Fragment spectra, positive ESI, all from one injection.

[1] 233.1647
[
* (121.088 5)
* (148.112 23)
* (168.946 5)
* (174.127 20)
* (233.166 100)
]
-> Ion formula C14H21N2O+; adduct and structure open. Estimated probability 0.99. Retention 414 s.
Annotated peaks: m/z 121.088 C8H11N+• | m/z 148.112 C10H14N+ (loss of C4H7NO) | m/z 174.127 C12H16N+ (loss of C2H5NO) | m/z 233.166 C14H21N2O+ precursor

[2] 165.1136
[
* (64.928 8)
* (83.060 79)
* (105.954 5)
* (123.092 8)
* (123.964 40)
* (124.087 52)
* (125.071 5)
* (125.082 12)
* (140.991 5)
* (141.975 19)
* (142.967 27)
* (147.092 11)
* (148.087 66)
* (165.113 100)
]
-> Ion formula C8H13N4+; adduct and structure open. Estimated probability 1.00. Retention 708 s.
Annotated peaks: m/z 83.060 C4H7N2+ (loss of C4H6N2) | m/z 123.092 C7H11N2+ (loss of CH2N2) | m/z 124.087 C6H10N3+ (loss of C2H3N) | m/z 125.082 C5H9N4+ (loss of C3H4) | m/z 148.087 C8H10N3+ (loss of NH3) | m/z 165.113 C8H13N4+ precursor

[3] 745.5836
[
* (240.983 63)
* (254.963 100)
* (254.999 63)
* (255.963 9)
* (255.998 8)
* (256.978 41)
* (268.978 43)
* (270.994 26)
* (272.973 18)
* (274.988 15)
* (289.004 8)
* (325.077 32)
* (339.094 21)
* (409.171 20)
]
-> Unassigned. Retention 594 s.

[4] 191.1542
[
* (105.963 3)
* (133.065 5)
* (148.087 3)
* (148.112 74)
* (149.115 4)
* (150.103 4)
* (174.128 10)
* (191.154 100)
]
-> Ion C12H19N2+, likely [M+H]+ of C12H18N2; structure open. Estimated probability 0.95. Retention 454 s.
Annotated peaks: m/z 148.112 C10H14N+ (loss of C2H5N) | m/z 174.128 C12H16N+ (loss of NH3) | m/z 191.154 C12H19N2+ precursor

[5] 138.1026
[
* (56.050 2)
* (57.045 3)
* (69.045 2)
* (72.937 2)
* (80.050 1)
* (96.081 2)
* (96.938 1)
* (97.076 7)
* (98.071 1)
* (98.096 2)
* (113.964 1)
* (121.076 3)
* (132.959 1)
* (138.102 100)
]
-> Ion formula C7H12N3+; adduct and structure open. Estimated probability 0.92. Retention 708 s.
Annotated peaks: m/z 56.050 C3H6N+ (loss of C4H6N2) | m/z 57.045 C2H5N2+ (loss of C5H7N) | m/z 69.045 C3H5N2+ (loss of C4H7N) | m/z 80.050 C5H6N+ (loss of C2H6N2) | m/z 96.081 C6H10N+ (loss of CH2N2) | m/z 97.076 C5H9N2+ (loss of C2H3N) | m/z 98.071 C4H8N3+ (loss of C3H4) | m/z 98.096 C6H12N+ (loss of CN2) | m/z 121.076 C7H9N2+ (loss of NH3) | m/z 138.102 C7H12N3+ precursor

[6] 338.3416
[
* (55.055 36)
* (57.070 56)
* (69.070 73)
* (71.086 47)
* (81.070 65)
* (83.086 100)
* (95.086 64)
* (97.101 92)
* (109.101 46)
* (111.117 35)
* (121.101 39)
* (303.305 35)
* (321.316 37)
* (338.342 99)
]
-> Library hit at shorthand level: FA 22:1 amide | C22H43NO | [M+H]+. Double-bond position and branching are not determined. Retention 539 s.
Annotated peaks: m/z 55.055 C4H7+ | m/z 57.070 C4H9+ | m/z 69.070 C5H9+ | m/z 71.086 C5H11+ | m/z 81.070 C6H9+ | m/z 83.086 C6H11+ | m/z 95.086 C7H11+ | m/z 97.101 C7H13+ | m/z 109.101 C8H13+ | m/z 111.117 C8H15+ | m/z 121.101 C9H13+ | m/z 303.305 C22H39+ (loss of H2O + NH3) | m/z 321.316 C22H41O+ (loss of NH3) | m/z 338.342 C22H44NO+ precursor

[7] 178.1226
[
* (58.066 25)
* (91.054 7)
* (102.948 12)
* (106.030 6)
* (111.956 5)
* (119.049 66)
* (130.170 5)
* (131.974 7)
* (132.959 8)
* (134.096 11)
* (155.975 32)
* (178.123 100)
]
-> Ion formula C11H16NO+; adduct and structure open. Estimated probability 1.00. Retention 24 s.
Chance of each structure for C11H16NO [M]+: 0.23 trimethyl(phenacyl)azanium, C[N+](C)(C)CC(=O)c1ccccc1 | 0.18 (3-formylphenyl)methyl-trimethylazanium, C[N+](C)(C)Cc1cccc(C=O)c1 | 0.17 (2-formylphenyl)methyl-trimethylazanium, C[N+](C)(C)Cc1ccccc1C=O | 0.04 (4-formylphenyl)methyl-trimethylazanium, C[N+](C)(C)Cc1ccc(C=O)cc1 | 0.38 not listed
Annotated peaks: m/z 58.066 C3H8N+ | m/z 91.054 C7H7+ (loss of C4H9NO) | m/z 119.049 C8H7O+ (loss of C3H9N) | m/z 134.096 C9H12N+ (loss of C2H4O) | m/z 178.123 C11H16NO+ precursor

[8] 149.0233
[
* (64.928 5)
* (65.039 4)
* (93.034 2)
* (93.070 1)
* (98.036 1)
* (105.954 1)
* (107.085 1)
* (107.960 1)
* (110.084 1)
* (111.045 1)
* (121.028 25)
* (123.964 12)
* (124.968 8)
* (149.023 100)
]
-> Ion formula C8H5O3+; adduct and structure open. Estimated probability 0.99. Retention 403 s.
Annotated peaks: m/z 65.039 C5H5+ (loss of C3O3) | m/z 93.034 C6H5O+ (loss of C2O2) | m/z 121.028 C7H5O2+ (loss of CO) | m/z 149.023 C8H5O3+ precursor

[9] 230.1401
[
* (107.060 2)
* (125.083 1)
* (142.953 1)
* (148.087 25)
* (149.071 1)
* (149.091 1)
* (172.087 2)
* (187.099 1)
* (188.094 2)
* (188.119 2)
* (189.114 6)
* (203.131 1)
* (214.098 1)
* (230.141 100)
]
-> Ion C12H16N5+, likely [M+H]+ of C12H15N5; structure open. Estimated probability 0.92. Retention 704 s.
Chance of each structure for C12H15N5 [M+H]+: 0.32 Cc1cc(Nc2cc(C)nc(C)n2)nc(C)n1 | 0.68 not listed
Annotated peaks: m/z 107.060 C6H7N2+ | m/z 148.087 C8H10N3+ (loss of C4H6N2) | m/z 172.087 C10H10N3+ (loss of C2H6N2) | m/z 187.099 C10H11N4+ (loss of C2H5N) | m/z 188.119 C11H14N3+ (loss of CH2N2) | m/z 189.114 C10H13N4+ (loss of C2H3N) | m/z 230.141 C12H16N5+ precursor

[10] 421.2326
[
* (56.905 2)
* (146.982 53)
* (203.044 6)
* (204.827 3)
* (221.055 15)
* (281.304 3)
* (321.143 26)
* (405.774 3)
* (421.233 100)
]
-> Ion C18H39NaO7P+, likely [M+Na]+ of C18H39O7P; structure open. Class: Organic phosphoric acids and derivatives. Estimated probability 1.00. Retention 391 s.
Chance of each structure for C18H39O7P [M+Na]+: 0.17 Tri(butoxyethyl)phosphate, CCCCOCCOP(=O)(OCCOCCCC)OCCOCCCC | 0.83 not listed
Annotated peaks: m/z 146.982 C2H5NaO4P+ | m/z 203.044 C6H13NaO4P+ | m/z 221.055 C6H15NaO5P+ | m/z 321.143 C12H27NaO6P+ | m/z 421.233 C18H39NaO7P+ precursor

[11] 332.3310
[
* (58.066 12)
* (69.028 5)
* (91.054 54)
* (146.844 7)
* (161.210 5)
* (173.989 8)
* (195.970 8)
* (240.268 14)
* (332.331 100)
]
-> [M]+ of C23H42N: Benzyl-dimethyl-tetradecylammonium, CCCCCCCCCCCCCC[N+](C)(C)Cc1ccccc1, or an isomer much like it. Estimated probability 0.92. Retention 436 s.
Chance of each structure for C23H42N [M]+: 0.92 Benzyl-dimethyl-tetradecylammonium, CCCCCCCCCCCCCC[N+](C)(C)Cc1ccccc1 | 0.08 not listed
Annotated peaks: m/z 58.066 C3H8N+ | m/z 91.054 C7H7+ | m/z 240.268 C16H34N+ (loss of C7H8) | m/z 332.331 C23H42N+ precursor

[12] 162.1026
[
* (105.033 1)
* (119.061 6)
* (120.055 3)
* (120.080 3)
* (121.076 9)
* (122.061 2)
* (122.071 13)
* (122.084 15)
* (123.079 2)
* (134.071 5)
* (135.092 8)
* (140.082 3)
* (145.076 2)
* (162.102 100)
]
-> Ion formula C9H12N3+; adduct and structure open. Estimated probability 1.00. Retention 705 s.
Annotated peaks: m/z 119.061 C7H7N2+ (loss of C2H5N) | m/z 120.055 C6H6N3+ (loss of C3H6) | m/z 120.080 C8H10N+ (loss of CH2N2) | m/z 121.076 C7H9N2+ (loss of C2H3N) | m/z 122.071 C6H8N3+ (loss of C3H4) | m/z 122.084 C7H10N2+• | m/z 123.079 C6H9N3+• | m/z 134.071 C7H8N3+ (loss of C2H4) | m/z 135.092 C8H11N2+ (loss of HCN) | m/z 145.076 C9H9N2+ (loss of NH3) | m/z 162.102 C9H12N3+ precursor

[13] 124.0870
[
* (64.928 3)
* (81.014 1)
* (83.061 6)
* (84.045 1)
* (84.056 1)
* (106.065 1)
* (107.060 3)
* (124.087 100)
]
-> Ion formula C6H10N3+; adduct and structure open. Estimated probability 1.00. Retention 416 s.
Annotated peaks: m/z 83.061 C4H7N2+ (loss of C2H3N) | m/z 84.056 C3H6N3+ (loss of C3H4) | m/z 107.060 C6H7N2+ (loss of NH3) | m/z 124.087 C6H10N3+ precursor

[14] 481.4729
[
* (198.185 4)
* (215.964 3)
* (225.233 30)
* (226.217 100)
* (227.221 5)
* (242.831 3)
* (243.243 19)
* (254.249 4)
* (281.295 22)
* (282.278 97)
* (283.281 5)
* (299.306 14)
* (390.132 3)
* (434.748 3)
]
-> Ion C30H61N2O2+, likely [M+H]+ of C30H60N2O2; structure open. Estimated probability 0.97. Retention 583 s.
Chance of each structure for C30H60N2O2 [M+H]+: 0.18 CCCCCCCCCCCCCCCC(=O)NCCNC(=O)CCCCCCCCCCC (in silico) | 0.82 not listed
Annotated peaks: m/z 225.233 C14H29N2+ | m/z 226.217 C14H28NO+ | m/z 243.243 C14H31N2O+ | m/z 281.295 C18H37N2+ | m/z 282.278 C18H36NO+ | m/z 299.306 C18H39N2O+

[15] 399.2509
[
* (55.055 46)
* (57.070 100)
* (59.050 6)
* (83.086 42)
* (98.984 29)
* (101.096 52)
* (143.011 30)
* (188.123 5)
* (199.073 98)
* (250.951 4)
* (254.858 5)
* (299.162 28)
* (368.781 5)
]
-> C18H39O7P, seen as [M+H]+; assigned to Tri(butoxyethyl)phosphate, CCCCOCCOP(=O)(OCCOCCCC)OCCOCCCC. Estimated probability 0.97. Retention 392 s.
Chance of each structure for C18H39O7P [M+H]+: 0.97 Tri(butoxyethyl)phosphate, CCCCOCCOP(=O)(OCCOCCCC)OCCOCCCC | 0.03 not listed
Annotated peaks: m/z 55.055 C4H7+ | m/z 57.070 C4H9+ from *CCCC | m/z 59.050 C3H7O+ | m/z 83.086 C6H11+ | m/z 98.984 H4O4P+ | m/z 101.096 C6H13O+ from *CCOCCCC | m/z 143.011 C2H8O5P+ | m/z 199.073 C6H16O5P+ | m/z 299.162 C12H28O6P+ from *OP(=O)(OCCOCCCC)OCCOCCCC

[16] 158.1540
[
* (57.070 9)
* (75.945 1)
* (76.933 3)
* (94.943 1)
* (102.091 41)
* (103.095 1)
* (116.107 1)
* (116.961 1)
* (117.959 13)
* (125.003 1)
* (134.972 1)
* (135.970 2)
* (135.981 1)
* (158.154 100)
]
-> Ion C9H20NO+, likely [M+H]+ of C9H19NO; structure open. Estimated probability 0.90. Retention 275 s.
Annotated peaks: m/z 57.070 C4H9+ | m/z 102.091 C5H12NO+ (loss of C4H8) | m/z 158.154 C9H20NO+ precursor

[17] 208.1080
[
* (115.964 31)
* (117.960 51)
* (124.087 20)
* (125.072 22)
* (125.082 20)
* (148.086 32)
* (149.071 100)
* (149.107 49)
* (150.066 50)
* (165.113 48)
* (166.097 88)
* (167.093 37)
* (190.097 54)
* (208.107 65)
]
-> Best ion formula, uncertain: C10H14N3O2+. Estimated probability 0.52. Retention 706 s.
Chance of each structure for C10H13N3O2 [M+H]+: 0.10 N-(3-acetamido-5-aminophenyl)acetamide, CC(=O)Nc1cc(N)cc(NC(C)=O)c1 | 0.05 N-(3-acetamido-4-aminophenyl)acetamide, CC(=O)Nc1ccc(N)c(NC(C)=O)c1 | 0.03 N-(4-acetamido-3-aminophenyl)acetamide, CC(=O)Nc1ccc(NC(C)=O)c(N)c1 | 0.82 not listed
Annotated peaks: m/z 124.087 C6H10N3+ (loss of C4H4O2) | m/z 125.072 C6H9N2O+ (loss of C4H5NO) | m/z 148.086 C8H10N3+ (loss of C2H4O2) | m/z 149.071 C8H9N2O+ (loss of C2H5NO) | m/z 149.107 C9H13N2+ (loss of CHNO2) | m/z 150.066 C7H8N3O+ (loss of C3H6O) | m/z 166.097 C8H12N3O+ (loss of C2H2O) | m/z 167.093 C9H13NO2+• | m/z 190.097 C10H12N3O+ (loss of H2O) | m/z 208.107 C10H14N3O2+ precursor

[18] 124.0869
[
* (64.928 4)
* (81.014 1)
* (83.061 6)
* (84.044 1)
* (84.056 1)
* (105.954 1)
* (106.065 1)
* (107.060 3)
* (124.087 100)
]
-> Ion formula C6H10N3+; adduct and structure open. Estimated probability 1.00. Retention 385 s.
Annotated peaks: m/z 83.061 C4H7N2+ (loss of C2H3N) | m/z 84.056 C3H6N3+ (loss of C3H4) | m/z 107.060 C6H7N2+ (loss of NH3) | m/z 124.087 C6H10N3+ precursor

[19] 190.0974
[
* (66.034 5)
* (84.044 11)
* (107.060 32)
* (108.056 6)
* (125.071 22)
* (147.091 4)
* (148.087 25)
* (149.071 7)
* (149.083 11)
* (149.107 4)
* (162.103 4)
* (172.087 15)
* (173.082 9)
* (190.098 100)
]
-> Ion formula C10H12N3O+; adduct and structure open. Estimated probability 1.00. Retention 707 s.
Annotated peaks: m/z 66.034 C4H4N+ | m/z 84.044 C4H6NO+ | m/z 107.060 C6H7N2+ (loss of C4H5NO) | m/z 108.056 C5H6N3+ (loss of C5H6O) | m/z 125.071 C6H9N2O+ (loss of C4H3N) | m/z 147.091 C9H11N2+ (loss of HNCO) | m/z 148.087 C8H10N3+ (loss of C2H2O) | m/z 149.071 C8H9N2O+ (loss of C2H3N) | m/z 149.083 C9H11NO+• | m/z 162.103 C9H12N3+ (loss of CO) | m/z 172.087 C10H10N3+ (loss of H2O) | m/z 190.098 C10H12N3O+ precursor

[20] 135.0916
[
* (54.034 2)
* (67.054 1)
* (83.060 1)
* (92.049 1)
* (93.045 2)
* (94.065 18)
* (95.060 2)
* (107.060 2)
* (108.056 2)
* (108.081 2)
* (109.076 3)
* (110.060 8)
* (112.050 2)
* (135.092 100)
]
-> Ion formula C8H11N2+; adduct and structure open. Estimated probability 0.99. Retention 705 s.
Annotated peaks: m/z 54.034 C3H4N+ (loss of C5H7N) | m/z 67.054 C5H7+ (loss of C3H4N2) | m/z 83.060 C4H7N2+ (loss of C4H4) | m/z 92.049 C6H6N+ (loss of C2H5N) | m/z 93.045 C5H5N2+ (loss of C3H6) | m/z 94.065 C6H8N+ (loss of C2H3N) | m/z 95.060 C5H7N2+ (loss of C3H4) | m/z 107.060 C6H7N2+ (loss of C2H4) | m/z 108.081 C7H10N+ (loss of HCN) | m/z 109.076 C6H9N2+ (loss of C2H2) | m/z 135.092 C8H11N2+ precursor

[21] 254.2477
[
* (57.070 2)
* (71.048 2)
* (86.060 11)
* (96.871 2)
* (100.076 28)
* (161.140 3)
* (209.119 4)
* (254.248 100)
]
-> Ion formula C16H32NO+; adduct and structure open. Estimated probability 0.99. Retention 313 s.
Annotated peaks: m/z 57.070 C4H9+ | m/z 71.048 C4H7O+ | m/z 86.060 C4H8NO+ | m/z 100.076 C5H10NO+ | m/z 254.248 C16H32NO+ precursor

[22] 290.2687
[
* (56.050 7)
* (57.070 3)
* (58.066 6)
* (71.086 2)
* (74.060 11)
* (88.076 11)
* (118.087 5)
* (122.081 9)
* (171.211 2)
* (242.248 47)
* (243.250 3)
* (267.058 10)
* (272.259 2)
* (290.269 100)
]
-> Ion formula C16H36NO3+; adduct and structure open. Estimated probability 0.99. Retention 308 s.
Annotated peaks: m/z 56.050 C3H6N+ | m/z 57.070 C4H9+ | m/z 58.066 C3H8N+ | m/z 74.060 C3H8NO+ | m/z 88.076 C4H10NO+ | m/z 118.087 C5H12NO2+ | m/z 122.081 C4H12NO3+ | m/z 242.248 C15H32NO+ (loss of CH4O2) | m/z 272.259 C16H34NO2+ (loss of H2O) | m/z 290.269 C16H36NO3+ precursor

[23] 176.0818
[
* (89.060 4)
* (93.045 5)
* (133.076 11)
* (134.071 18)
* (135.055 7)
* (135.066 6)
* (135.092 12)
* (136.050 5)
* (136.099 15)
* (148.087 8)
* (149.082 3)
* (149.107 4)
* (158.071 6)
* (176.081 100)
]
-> Ion formula C9H10N3O+; adduct and structure open. Estimated probability 0.99. Retention 704 s.
Annotated peaks: m/z 93.045 C5H5N2+ (loss of C4H5NO) | m/z 133.076 C8H9N2+ (loss of HNCO) | m/z 134.071 C7H8N3+ (loss of C2H2O) | m/z 135.055 C7H7N2O+ (loss of C2H3N) | m/z 136.050 C6H6N3O+ (loss of C3H4) | m/z 148.087 C8H10N3+ (loss of CO) | m/z 158.071 C9H8N3+ (loss of H2O) | m/z 176.081 C9H10N3O+ precursor

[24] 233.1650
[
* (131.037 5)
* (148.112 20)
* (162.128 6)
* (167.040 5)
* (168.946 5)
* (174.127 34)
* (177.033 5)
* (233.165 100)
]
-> Ion formula C14H21N2O+; adduct and structure open. Estimated probability 0.99. Retention 498 s.
Annotated peaks: m/z 131.037 C8H5NO+• | m/z 148.112 C10H14N+ (loss of C4H7NO) | m/z 162.128 C11H16N+ (loss of C3H5NO) | m/z 174.127 C12H16N+ (loss of C2H5NO) | m/z 233.165 C14H21N2O+ precursor

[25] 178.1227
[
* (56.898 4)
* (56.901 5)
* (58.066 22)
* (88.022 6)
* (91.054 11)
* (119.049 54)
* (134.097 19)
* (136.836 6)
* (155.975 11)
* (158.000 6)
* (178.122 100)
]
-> Ion formula C11H16NO+; adduct and structure open. Estimated probability 1.00. Retention 110 s.
Chance of each structure for C11H16NO [M]+: 0.17 (3-formylphenyl)methyl-trimethylazanium, C[N+](C)(C)Cc1cccc(C=O)c1 | 0.17 (2-formylphenyl)methyl-trimethylazanium, C[N+](C)(C)Cc1ccccc1C=O | 0.16 trimethyl(phenacyl)azanium, C[N+](C)(C)CC(=O)c1ccccc1 | 0.04 (4-formylphenyl)methyl-trimethylazanium, C[N+](C)(C)Cc1ccc(C=O)cc1 | 0.46 not listed
Annotated peaks: m/z 58.066 C3H8N+ | m/z 91.054 C7H7+ (loss of C4H9NO) | m/z 119.049 C8H7O+ (loss of C3H9N) | m/z 134.097 C9H12N+ (loss of C2H4O) | m/z 178.122 C11H16NO+ precursor

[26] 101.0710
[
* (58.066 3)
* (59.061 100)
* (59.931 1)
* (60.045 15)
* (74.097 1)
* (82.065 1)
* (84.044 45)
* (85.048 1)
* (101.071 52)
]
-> Ion C4H9N2O+, likely [M+H]+ of C4H8N2O; structure open. Class: Carboxylic acids and derivatives. Estimated probability 0.91. Retention 707 s.
Annotated peaks: m/z 59.061 C2H7N2+ (loss of C2H2O) | m/z 60.045 C2H6NO+ (loss of C2H3N) | m/z 84.044 C4H6NO+ (loss of NH3) | m/z 101.071 C4H9N2O+ precursor

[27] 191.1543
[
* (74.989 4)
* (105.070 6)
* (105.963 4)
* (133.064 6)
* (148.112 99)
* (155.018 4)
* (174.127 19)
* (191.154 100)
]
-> Ion C12H19N2+, likely [M+H]+ of C12H18N2; structure open. Estimated probability 0.85. Retention 383 s.
Annotated peaks: m/z 105.070 C8H9+ (loss of C4H10N2) | m/z 148.112 C10H14N+ (loss of C2H5N) | m/z 174.127 C12H16N+ (loss of NH3) | m/z 191.154 C12H19N2+ precursor

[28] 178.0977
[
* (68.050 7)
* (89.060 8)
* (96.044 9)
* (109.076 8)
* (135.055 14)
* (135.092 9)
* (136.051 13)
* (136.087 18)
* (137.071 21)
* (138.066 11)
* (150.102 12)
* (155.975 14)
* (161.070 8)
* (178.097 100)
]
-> Ion formula C9H12N3O+; adduct and structure open. Estimated probability 0.97. Retention 704 s.
Annotated peaks: m/z 68.050 C4H6N+ | m/z 96.044 C5H6NO+ (loss of C4H6N2) | m/z 109.076 C6H9N2+ (loss of C3H3NO) | m/z 135.055 C7H7N2O+ (loss of C2H5N) | m/z 135.092 C8H11N2+ (loss of HNCO) | m/z 136.051 C6H6N3O+ (loss of C3H6) | m/z 136.087 C7H10N3+ (loss of C2H2O) | m/z 137.071 C7H9N2O+ (loss of C2H3N) | m/z 138.066 C6H8N3O+ (loss of C3H4) | m/z 150.102 C8H12N3+ (loss of CO) | m/z 161.070 C9H9N2O+ (loss of NH3) | m/z 178.097 C9H12N3O+ precursor

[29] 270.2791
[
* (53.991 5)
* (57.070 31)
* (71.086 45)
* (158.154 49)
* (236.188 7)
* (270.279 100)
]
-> Ion C17H36NO+, likely [M+H]+ of C17H35NO; structure open. Estimated probability 0.97. Retention 469 s.
Chance of each structure for C17H35NO [M+H]+: 0.28 N,N-bis(2-ethylhexyl)formamide, CCCCC(CC)CN(C=O)CC(CC)CCCC | 0.06 N,N-dioctylformamide, CCCCCCCCN(C=O)CCCCCCCC | 0.04 N-octylnonanamide, CCCCCCCCNC(=O)CCCCCCCC | 0.62 not listed
Annotated peaks: m/z 57.070 C4H9+ | m/z 71.086 C5H11+ | m/z 158.154 C9H20NO+ | m/z 270.279 C17H36NO+ precursor

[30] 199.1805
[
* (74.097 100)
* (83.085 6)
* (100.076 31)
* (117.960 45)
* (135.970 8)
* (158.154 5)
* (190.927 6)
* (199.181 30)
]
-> Ion C11H23N2O+, likely [M+H]+ of C11H22N2O; structure open. Class: Organic carbonic acids and derivatives. Estimated probability 0.99. Retention 560 s.
Chance of each structure for C11H22N2O [M+H]+: 0.35 3-cyclohexyl-1,1-diethylurea, CCN(CC)C(=O)NC1CCCCC1 | 0.65 not listed
Annotated peaks: m/z 74.097 C4H12N+ | m/z 83.085 C6H11+ | m/z 100.076 C5H10NO+ (loss of C6H13N) | m/z 158.154 C9H20NO+ (loss of C2H3N) | m/z 199.181 C11H23N2O+ precursor

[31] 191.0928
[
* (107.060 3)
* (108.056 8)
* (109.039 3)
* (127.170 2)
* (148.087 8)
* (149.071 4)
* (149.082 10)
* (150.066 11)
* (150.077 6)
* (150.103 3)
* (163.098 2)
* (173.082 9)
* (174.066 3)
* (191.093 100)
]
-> Ion formula C9H11N4O+; adduct and structure open. Estimated probability 1.00. Retention 702 s.
Annotated peaks: m/z 107.060 C6H7N2+ (loss of C3H4N2O) | m/z 108.056 C5H6N3+ (loss of C4H5NO) | m/z 109.039 C5H5N2O+ (loss of C4H6N2) | m/z 148.087 C8H10N3+ (loss of HNCO) | m/z 149.071 C8H9N2O+ (loss of CH2N2) | m/z 149.082 C7H9N4+ (loss of C2H2O) | m/z 150.066 C7H8N3O+ (loss of C2H3N) | m/z 163.098 C8H11N4+ (loss of CO) | m/z 173.082 C9H9N4+ (loss of H2O) | m/z 174.066 C9H8N3O+ (loss of NH3) | m/z 191.093 C9H11N4O+ precursor

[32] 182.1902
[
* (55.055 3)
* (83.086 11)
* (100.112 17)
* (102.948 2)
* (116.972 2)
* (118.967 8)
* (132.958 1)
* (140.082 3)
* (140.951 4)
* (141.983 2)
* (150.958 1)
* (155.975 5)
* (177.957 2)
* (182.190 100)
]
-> Ion formula C12H24N+; adduct and structure open. Estimated probability 1.00. Retention 707 s.
Annotated peaks: m/z 55.055 C4H7+ | m/z 83.086 C6H11+ (loss of C6H13N) | m/z 100.112 C6H14N+ (loss of C6H10) | m/z 182.190 C12H24N+ precursor

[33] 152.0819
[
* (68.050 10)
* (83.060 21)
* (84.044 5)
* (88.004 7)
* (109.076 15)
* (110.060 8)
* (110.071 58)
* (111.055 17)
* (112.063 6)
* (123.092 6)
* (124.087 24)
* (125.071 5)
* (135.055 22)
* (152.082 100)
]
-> Ion formula C7H10N3O+; adduct and structure open. Estimated probability 1.00. Retention 704 s.
Annotated peaks: m/z 68.050 C4H6N+ (loss of C3H4N2O) | m/z 83.060 C4H7N2+ (loss of C3H3NO) | m/z 84.044 C4H6NO+ (loss of C3H4N2) | m/z 109.076 C6H9N2+ (loss of HNCO) | m/z 110.060 C6H8NO+ (loss of CH2N2) | m/z 110.071 C5H8N3+ (loss of C2H2O) | m/z 111.055 C5H7N2O+ (loss of C2H3N) | m/z 124.087 C6H10N3+ (loss of CO) | m/z 125.071 C6H9N2O+ (loss of HCN) | m/z 135.055 C7H7N2O+ (loss of NH3) | m/z 152.082 C7H10N3O+ precursor

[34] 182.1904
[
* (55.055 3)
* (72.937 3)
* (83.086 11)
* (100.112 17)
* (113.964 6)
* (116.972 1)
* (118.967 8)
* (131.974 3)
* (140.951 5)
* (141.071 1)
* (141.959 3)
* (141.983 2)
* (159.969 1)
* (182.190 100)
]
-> Ion formula C12H24N+; adduct and structure open. Estimated probability 0.97. Retention 177 s.
Annotated peaks: m/z 55.055 C4H7+ | m/z 83.086 C6H11+ (loss of C6H13N) | m/z 100.112 C6H14N+ (loss of C6H10) | m/z 182.190 C12H24N+ precursor

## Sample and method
MS platform: Q Exactive
Method: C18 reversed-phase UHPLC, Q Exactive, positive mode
Run type: blank
Title: SEED - Rat Cecum
